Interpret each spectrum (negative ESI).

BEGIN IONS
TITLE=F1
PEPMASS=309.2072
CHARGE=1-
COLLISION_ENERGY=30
78.949 263
84.117 244
104.954 373
137.097 437 C9H13O-
152.083 337 C9H12O2-•
156.978 293
171.103 674 C9H15O3-
179.086 292
209.118 340 C12H17O3-
209.155 637 C13H21O2-
255.827 301
291.196 999 C18H27O3- (H2O lost)
END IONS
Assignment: The ion is C18H29O4-. Elutes at 3.0 min.

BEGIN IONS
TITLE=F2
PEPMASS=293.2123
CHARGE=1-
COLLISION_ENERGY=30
134.172 21
192.115 27
220.147 442 C14H20O2-•
221.155 999 C14H21O2- (C4H8O lost)
236.105 556
293.212 124 precursor
END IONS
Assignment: Likely formula C18H30O3 ([M-H]-, ion C18H29O3-). Elutes at 3.0 min.

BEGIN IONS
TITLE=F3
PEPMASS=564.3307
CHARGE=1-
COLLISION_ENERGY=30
224.069 37
242.080 26
279.233 999 C18H31O2-
504.310 141 C25H47NO7P- (C2H4O2 lost)
END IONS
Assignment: Likely formula C26H50NO7P ([M+HCOO]-, ion C27H51NO9P-). Likely class: Glycerophospholipids. Elutes at 3.0 min.

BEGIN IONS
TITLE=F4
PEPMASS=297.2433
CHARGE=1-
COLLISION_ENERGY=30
91.088 11
104.979 11
155.107 34 C9H15O2-
169.123 19 C10H17O2-
171.102 27 C9H15O3-
179.007 11
183.139 36 C11H19O2-
184.030 12
197.155 30 C12H21O2-
279.233 122 C18H31O2- (H2O lost)
295.228 30
297.243 999 precursor
END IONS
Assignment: The ion is C18H33O3-. Likely class: Fatty Acyls. Elutes at 3.0 min.

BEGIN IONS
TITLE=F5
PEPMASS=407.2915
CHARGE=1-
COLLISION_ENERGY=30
79.977 37
109.041 93 C5H5N2O-
125.072 36
127.051 999 C5H7N2O2-
128.035 139 C5H6NO3-
144.816 35
145.062 967 C5H9N2O3-
159.120 29
170.877 32
190.918 29
278.249 50 C18H32NO-
309.168 29
337.058 31
339.199 532
345.291 740 C22H37N2O- (CH2O3 lost)
363.301 55 C22H39N2O2- (CO2 lost)
389.282 90 C23H37N2O3- (H2O lost)
407.291 547 precursor
END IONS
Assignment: Likely formula C23H40N2O4 ([M-H]-, ion C23H39N2O4-). Likely class: Carboxylic acids and derivatives. Elutes at 3.0 min.

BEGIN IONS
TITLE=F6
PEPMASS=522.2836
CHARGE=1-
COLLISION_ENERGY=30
78.959 45 O3P-
152.996 999 C3H6O5P-
171.006 60 C3H8O6P-
435.251 247 C21H40O7P- (C3H5NO2 lost)
END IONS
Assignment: The ion is C24H45NO9P-. Likely class: Glycerophospholipids. Elutes at 3.1 min.

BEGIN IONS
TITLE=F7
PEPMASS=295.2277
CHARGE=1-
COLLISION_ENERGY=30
130.983 73
149.193 22
155.144 26 C10H19O-
158.978 84
170.009 27
171.102 67 C9H15O3-
195.139 44 C12H19O2-
223.161 35
234.983 24
251.201 69 C16H27O2- (C2H4O lost)
277.217 265 C18H29O2- (H2O lost)
279.921 24
295.228 999 precursor
END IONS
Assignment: The ion is C18H31O3-. Likely class: Fatty Acyls. Elutes at 3.1 min.

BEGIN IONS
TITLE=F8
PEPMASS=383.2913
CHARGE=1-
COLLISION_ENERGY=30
101.072 46 C4H9N2O-
109.041 70 C5H5N2O-
127.051 946 C5H7N2O2-
128.035 133 C5H6NO3-
145.062 952 C5H9N2O3-
237.222 31
254.249 292 C16H32NO-
321.291 999 C20H37N2O- (CH2O3 lost)
339.301 68 C20H39N2O2- (CO2 lost)
365.280 85 C21H37N2O3- (H2O lost)
383.291 659 precursor
END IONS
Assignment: The ion is C21H39N2O4-. Elutes at 3.1 min.

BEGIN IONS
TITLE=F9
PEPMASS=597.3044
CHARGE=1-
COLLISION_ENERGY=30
152.996 506 C3H6O5P-
160.106 27
185.081 25
223.001 42 C6H8O7P-
241.012 212 C6H10O8P-
251.006 29
281.248 565 C18H33O2-
315.049 208 C9H16O10P-
406.463 34
417.240 48 C21H38O6P-
485.282 999
501.528 26
597.304 499 precursor
END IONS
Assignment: lysophosphatidylinositol; LPI 18:1; C27H51O12P; [M-H]-. Elutes at 3.1 min.

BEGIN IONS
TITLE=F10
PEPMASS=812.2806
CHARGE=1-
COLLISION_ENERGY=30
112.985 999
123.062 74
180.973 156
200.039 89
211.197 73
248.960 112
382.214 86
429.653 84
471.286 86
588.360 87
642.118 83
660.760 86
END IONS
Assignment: No annotation. Elutes at 3.1 min.

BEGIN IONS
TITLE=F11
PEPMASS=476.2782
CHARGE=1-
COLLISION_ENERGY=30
196.038 42 C5H11NO5P-
214.048 20
279.233 999 C18H31O2-
END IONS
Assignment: Likely formula C23H44NO7P ([M-H]-, ion C23H43NO7P-). Likely class: Glycerophospholipids. Elutes at 3.1 min.

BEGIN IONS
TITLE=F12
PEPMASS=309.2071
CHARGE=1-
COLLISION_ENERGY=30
77.997 255
83.013 296 C4H3O2-
106.080 332
107.027 314
137.097 659 C9H13O-
152.084 701 C9H12O2-•
155.108 500 C9H15O2-
162.105 298 C11H14O-•
171.103 730 C9H15O3-
173.908 312
209.118 426 C12H17O3-
209.155 348 C13H21O2-
291.197 999 C18H27O3- (H2O lost)
END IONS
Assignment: The ion is C18H29O4-. Elutes at 3.1 min.

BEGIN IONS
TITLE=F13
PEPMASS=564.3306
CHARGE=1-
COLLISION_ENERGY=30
224.069 41 C7H15NO5P-
242.080 26
279.233 999 C18H31O2-
504.310 137 C25H47NO7P- (C2H4O2 lost)
END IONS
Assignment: Likely formula C26H50NO7P ([M+HCOO]-, ion C27H51NO9P-). Likely class: Glycerophospholipids. Elutes at 3.1 min.

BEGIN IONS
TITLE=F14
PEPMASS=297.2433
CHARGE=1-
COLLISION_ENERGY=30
147.155 14
155.108 23 C9H15O2-
169.123 25 C10H17O2-
171.102 42 C9H15O3-
183.139 39 C11H19O2-
197.154 29 C12H21O2-
234.065 14
273.252 17
279.233 135 C18H31O2- (H2O lost)
281.689 16
295.228 18
297.243 999 precursor
END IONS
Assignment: The ion is C18H33O3-. Elutes at 3.1 min.

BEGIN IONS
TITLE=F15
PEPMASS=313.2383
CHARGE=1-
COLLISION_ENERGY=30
75.008 108 C2H3O3-
82.032 35
85.964 39
97.902 29
99.081 62 C6H11O-
104.115 32
129.092 196 C7H13O2-
171.102 127 C9H15O3-
183.139 430 C11H19O2-
195.139 89 C12H19O2-
201.113 463 C10H17O4-
226.116 36
251.238 49 C17H31O- (CH2O3 lost)
255.232 91 C16H31O2- (C2H2O2 lost)
277.217 103 C18H29O2- (2 H2O lost)
295.228 251 C18H31O3- (H2O lost)
313.238 999 precursor
END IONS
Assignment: The ion is C18H33O4-. Likely class: Fatty Acyls. Elutes at 3.1 min.

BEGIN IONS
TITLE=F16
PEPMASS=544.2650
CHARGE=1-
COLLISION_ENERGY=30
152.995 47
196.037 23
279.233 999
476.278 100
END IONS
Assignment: Unknown. Elutes at 3.1 min.

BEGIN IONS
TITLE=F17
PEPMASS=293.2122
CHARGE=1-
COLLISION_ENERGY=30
89.024 37
96.960 26
192.115 52
220.147 441 C14H20O2-•
221.155 999 C14H21O2- (C4H8O lost)
236.105 634
293.212 129 precursor
END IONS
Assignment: Likely formula C18H30O3 ([M-H]-, ion C18H29O3-). Elutes at 3.1 min.

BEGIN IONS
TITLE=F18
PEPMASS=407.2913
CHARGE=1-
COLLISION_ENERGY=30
101.072 46 C4H9N2O-
109.041 119 C5H5N2O-
119.016 43
127.051 999 C5H7N2O2-
128.035 93 C5H6NO3-
133.833 40
145.062 864 C5H9N2O3-
146.073 48
151.146 42
178.004 45
226.079 47
290.760 48
339.200 340
345.291 821 C22H37N2O- (CH2O3 lost)
363.299 47
389.280 95 C23H37N2O3- (H2O lost)
407.291 636 precursor
END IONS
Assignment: Likely formula C23H40N2O4 ([M-H]-, ion C23H39N2O4-). Likely class: Carboxylic acids and derivatives. Elutes at 3.2 min.

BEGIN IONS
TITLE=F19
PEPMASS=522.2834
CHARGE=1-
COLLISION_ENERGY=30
78.959 44 O3P-
152.996 999 C3H6O5P-
171.006 52 C3H8O6P-
435.251 236 C21H40O7P- (C3H5NO2 lost)
END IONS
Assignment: The ion is C24H45NO9P-. Likely class: Glycerophospholipids. Elutes at 3.2 min.

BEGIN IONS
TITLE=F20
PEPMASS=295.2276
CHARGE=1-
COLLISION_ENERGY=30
130.983 79
139.942 31
158.978 90
171.102 135 C9H15O3-
183.103 29 C10H15O3-
195.139 63 C12H19O2-
199.046 28
251.201 72 C16H27O2- (C2H4O lost)
251.238 50 C17H31O- (CO2 lost)
277.217 279 C18H29O2- (H2O lost)
295.228 999 precursor
END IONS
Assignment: The ion is C18H31O3-. Likely class: Fatty Acyls. Elutes at 3.2 min.

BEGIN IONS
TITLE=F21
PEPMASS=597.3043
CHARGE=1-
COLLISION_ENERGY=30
126.154 43
134.898 43
152.996 699 C3H6O5P-
229.813 43
241.012 206 C6H10O8P-
281.248 672 C18H33O2-
315.049 285
425.496 42
485.283 999
485.320 67
597.305 507 precursor
END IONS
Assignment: Level 3: LPI 18:1 | C27H51O12P | [M-H]-. Elutes at 3.2 min.

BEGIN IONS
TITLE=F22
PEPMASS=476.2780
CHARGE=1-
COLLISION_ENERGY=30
196.038 43 C5H11NO5P-
279.233 999 C18H31O2-
476.278 20 precursor
END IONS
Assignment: Likely formula C23H44NO7P ([M-H]-, ion C23H43NO7P-). Likely class: Glycerophospholipids. Elutes at 3.2 min.

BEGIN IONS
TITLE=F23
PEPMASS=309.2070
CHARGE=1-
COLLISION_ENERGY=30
83.061 266
137.097 652 C9H13O-
152.084 585 C9H12O2-•
201.940 328
209.118 479 C12H17O3-
220.791 297
274.338 332
291.196 999 C18H27O3- (H2O lost)
300.747 327
END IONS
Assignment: The ion is C18H29O4-. Elutes at 3.2 min.

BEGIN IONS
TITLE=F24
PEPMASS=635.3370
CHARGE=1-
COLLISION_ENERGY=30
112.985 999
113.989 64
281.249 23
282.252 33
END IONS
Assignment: No confident match or formula. Elutes at 3.2 min.

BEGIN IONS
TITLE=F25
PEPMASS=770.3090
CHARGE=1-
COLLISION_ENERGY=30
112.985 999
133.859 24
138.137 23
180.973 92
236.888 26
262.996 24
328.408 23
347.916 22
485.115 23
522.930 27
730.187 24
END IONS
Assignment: No confident match or formula. Elutes at 3.2 min.

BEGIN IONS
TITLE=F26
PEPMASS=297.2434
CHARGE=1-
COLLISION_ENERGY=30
125.161 18
155.107 29 C9H15O2-
171.102 26 C9H15O3-
183.139 22 C11H19O2-
279.233 132 C18H31O2- (H2O lost)
295.228 25
297.243 999 precursor
END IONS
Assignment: The ion is C18H33O3-. Likely class: Fatty Acyls. May be an in-source fragment. Elutes at 3.2 min.

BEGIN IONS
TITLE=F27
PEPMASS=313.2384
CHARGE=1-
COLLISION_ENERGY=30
75.008 115 C2H3O3-
99.081 57 C6H11O-
101.057 35
123.101 36
127.076 40 C7H11O2-
127.113 41 C8H15O-
129.092 166 C7H13O2-
171.102 87 C9H15O3-
183.139 419 C11H19O2-
195.139 57 C12H19O2-
199.097 42 C10H15O4-
201.113 490 C10H17O4-
255.234 60 C16H31O2- (C2H2O2 lost)
255.249 35
275.065 34
277.217 154 C18H29O2- (2 H2O lost)
295.228 191 C18H31O3- (H2O lost)
313.238 999 precursor
END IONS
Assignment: The ion is C18H33O4-. Likely class: Fatty Acyls. Elutes at 3.2 min.

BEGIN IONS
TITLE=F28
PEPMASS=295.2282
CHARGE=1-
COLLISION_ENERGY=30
87.958 33
106.006 34
129.069 39
131.996 32
171.102 76 C9H15O3-
195.138 61 C12H19O2-
214.188 32
219.832 35
238.110 31
251.201 103 C16H27O2- (C2H4O lost)
277.217 299 C18H29O2- (H2O lost)
295.228 999 precursor
END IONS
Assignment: The ion is C18H31O3-. Likely class: Fatty Acyls. Elutes at 3.3 min.

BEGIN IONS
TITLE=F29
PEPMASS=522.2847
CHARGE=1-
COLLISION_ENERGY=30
78.959 56 O3P-
152.996 999 C3H6O5P-
171.006 43 C3H8O6P-
435.252 246 C21H40O7P- (C3H5NO2 lost)
END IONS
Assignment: The ion is C24H45NO9P-. Likely class: Glycerophospholipids. Elutes at 3.3 min.

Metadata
Organism or sample type: Helicoverpa armigera
Instrument: Thermo Fusion Tribrid Orbitrap
This injection: treatment: artificial diet (control); method: negative mode; medium: artificial diet; material: whole larvae; time: late response (48 h); sample source: Late
Dataset: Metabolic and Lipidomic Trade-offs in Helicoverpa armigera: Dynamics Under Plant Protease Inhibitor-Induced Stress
